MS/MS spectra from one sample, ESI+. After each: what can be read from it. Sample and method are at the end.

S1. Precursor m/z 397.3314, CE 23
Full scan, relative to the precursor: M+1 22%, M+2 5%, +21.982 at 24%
strong (>30%): 397.331 [precursor]
medium (5-30%): 57.070 [C4H9+] 81.070 [C6H9+] 127.112 [C8H15O+] 155.143 [C10H19O+]
weak (<5%): 51.015 71.085 [C5H11+] 85.101 [C6H13+] 95.085 [C7H11+] 99.080 [C6H11O+] 109.101 [C8H13+] 134.118 145.122 [C8H17O2+] 315.170
Annotation: The ion is C24H45O4+. Likely class: Fatty Acyls. Possibly formed in the source. tR 10.1 min.

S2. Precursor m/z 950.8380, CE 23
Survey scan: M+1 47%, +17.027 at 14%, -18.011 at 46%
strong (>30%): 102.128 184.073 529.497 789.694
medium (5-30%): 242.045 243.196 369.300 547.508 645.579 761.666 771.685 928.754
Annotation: Unknown. tR 10.1 min.

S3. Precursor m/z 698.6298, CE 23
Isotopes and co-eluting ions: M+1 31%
strong (>30%): 102.128 397.331 [C24H45O4+] 425.363 [C26H49O4+] 453.394 [C28H53O4+] 462.332 481.424 [C30H57O4+] 509.456 [C32H61O4+] 537.486 [C34H65O4+] 643.585 [C39H79O6+ (C3H5N lost)]
medium (5-30%): 221.085 239.095 369.123 461.329 657.604 [C40H81O6+ (C2H3N lost)]
Annotation: The ion is C42H84NO6+. Likely class: Glycerolipids. tR 10.1 min.

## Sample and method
Species: Homo sapiens
Mass spectrometer: Thermo Orbitrap Exploris 240
Treatment: HCMV infection (TB40/E-GFP)
Strain: HFF-hTERT fibroblasts
Time: 72 hours post infection
Material: cultured fibroblast cells
This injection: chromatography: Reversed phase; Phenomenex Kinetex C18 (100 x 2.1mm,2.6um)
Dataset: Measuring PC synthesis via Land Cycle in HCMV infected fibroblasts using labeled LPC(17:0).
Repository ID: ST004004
